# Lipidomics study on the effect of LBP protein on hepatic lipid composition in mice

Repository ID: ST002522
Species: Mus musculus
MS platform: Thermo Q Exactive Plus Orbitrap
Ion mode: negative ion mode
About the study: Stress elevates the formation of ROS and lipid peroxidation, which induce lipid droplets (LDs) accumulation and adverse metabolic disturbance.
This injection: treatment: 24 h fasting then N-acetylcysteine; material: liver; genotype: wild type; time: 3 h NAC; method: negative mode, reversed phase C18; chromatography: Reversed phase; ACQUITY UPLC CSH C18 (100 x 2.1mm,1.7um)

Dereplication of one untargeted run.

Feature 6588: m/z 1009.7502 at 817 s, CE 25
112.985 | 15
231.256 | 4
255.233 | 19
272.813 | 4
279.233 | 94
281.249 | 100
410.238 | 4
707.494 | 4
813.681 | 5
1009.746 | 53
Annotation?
Ion C58H106O11P-, likely [M-H]- of C58H107O11P; structure open.
Structure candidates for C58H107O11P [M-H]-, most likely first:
  CCCCCC=CCC=CCCCCCCCC(=O)OC(COC(=O)CCCCCCCC=CCCCCCCCC)COP(=O)(O)OCC(CO)OC(=O)CCCCCCCCCCCCCCC (0.30)
  CCCCCC=CCC=CCCCCCCCC(=O)OC(CO)COP(=O)(O)OCC(COC(=O)CCCCCCCCCCCCCCC)OC(=O)CCCCCCCC=CCCCCCCCC (in silico) (0.07)
  not listed (0.63)
Assigned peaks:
  m/z 255.233 C16H31O2-
  m/z 279.233 C18H31O2-
  m/z 281.249 C18H33O2-
  m/z 1009.746 C58H106O11P- (precursor)

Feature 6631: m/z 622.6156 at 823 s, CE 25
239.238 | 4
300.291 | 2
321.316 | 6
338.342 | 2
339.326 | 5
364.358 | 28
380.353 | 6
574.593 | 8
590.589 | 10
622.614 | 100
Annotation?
The ion is C40H80NO3-.
Assigned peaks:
  m/z 239.238 C16H31O-
  m/z 300.291 C18H38NO2-
  m/z 321.316 C22H41O-
  m/z 338.342 C22H44NO-
  m/z 339.326 C22H43O2-
  m/z 364.358 C24H46NO-
  m/z 380.353 C24H46NO2-
  m/z 574.593 C39H76NO- (CH4O2 lost)
  m/z 590.589 C39H76NO2- (CH4O lost)
  m/z 622.614 C40H80NO3- (precursor)

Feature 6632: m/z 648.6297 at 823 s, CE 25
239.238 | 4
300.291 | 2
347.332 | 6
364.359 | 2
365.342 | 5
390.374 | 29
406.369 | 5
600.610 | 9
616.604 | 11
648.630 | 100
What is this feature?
The ion is C42H82NO3-.
Assigned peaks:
  m/z 239.238 C16H31O-
  m/z 300.291 C18H38NO2-
  m/z 347.332 C24H43O-
  m/z 364.359 C24H46NO-
  m/z 365.342 C24H45O2-
  m/z 390.374 C26H48NO-
  m/z 406.369 C26H48NO2-
  m/z 600.610 C41H78NO- (CH4O2 lost)
  m/z 616.604 C41H78NO2- (CH4O lost)
  m/z 648.630 C42H82NO3- (precursor)

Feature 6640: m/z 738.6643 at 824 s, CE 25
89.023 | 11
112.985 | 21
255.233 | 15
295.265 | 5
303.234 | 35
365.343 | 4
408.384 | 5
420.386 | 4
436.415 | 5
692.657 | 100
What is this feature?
The ion is C45H88NO6-.
Assigned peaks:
  m/z 89.023 C3H5O3-
  m/z 255.233 C16H31O2-
  m/z 303.234 C20H31O2-
  m/z 365.343 C24H45O2-
  m/z 408.384 C26H50NO2-
  m/z 436.415 C28H54NO2-
  m/z 692.657 C44H86NO4- (CH2O2 lost)

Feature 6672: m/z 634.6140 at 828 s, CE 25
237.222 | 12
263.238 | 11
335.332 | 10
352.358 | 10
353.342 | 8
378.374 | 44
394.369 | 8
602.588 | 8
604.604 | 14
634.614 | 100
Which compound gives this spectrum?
The ion is C41H80NO3-.
Assigned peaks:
  m/z 237.222 C16H29O-
  m/z 263.238 C18H31O-
  m/z 335.332 C23H43O-
  m/z 352.358 C23H46NO-
  m/z 353.342 C23H45O2-
  m/z 378.374 C25H48NO-
  m/z 394.369 C25H48NO2-
  m/z 602.588 C40H76NO2- (CH4O lost)
  m/z 604.604 C40H78NO2- (CH2O lost)
  m/z 634.614 C41H80NO3- (precursor)

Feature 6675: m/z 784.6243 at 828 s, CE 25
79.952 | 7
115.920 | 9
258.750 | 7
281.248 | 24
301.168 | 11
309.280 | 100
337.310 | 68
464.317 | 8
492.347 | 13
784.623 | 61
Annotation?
The ion is C45H87NO7P-. Class: Glycerophospholipids.
Assigned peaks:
  m/z 281.248 C18H33O2-
  m/z 301.168 C18H23NO3-•
  m/z 309.280 C20H37O2-
  m/z 337.310 C22H41O2-
  m/z 784.623 C45H87NO7P- (precursor)

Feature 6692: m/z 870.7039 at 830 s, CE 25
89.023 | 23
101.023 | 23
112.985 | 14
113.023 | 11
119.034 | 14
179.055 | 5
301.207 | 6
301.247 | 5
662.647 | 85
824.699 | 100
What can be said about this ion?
The ion is C50H96NO10-.
Assigned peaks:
  m/z 101.023 C4H5O3-
  m/z 179.055 C6H11O6-
  m/z 662.647 C43H84NO3-
  m/z 824.699 C49H94NO8- (CH2O2 lost)

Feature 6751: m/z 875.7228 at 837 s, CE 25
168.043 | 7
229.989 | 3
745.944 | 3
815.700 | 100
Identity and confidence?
sphingomyelin; SM 43:0;O2; C48H99N2O6P; [M+HCOO]-. Only the total of carbons and double bonds is known.
Assigned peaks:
  m/z 168.043 C4H11NO4P-
  m/z 815.700 C47H96N2O6P- (C2H4O2 lost)
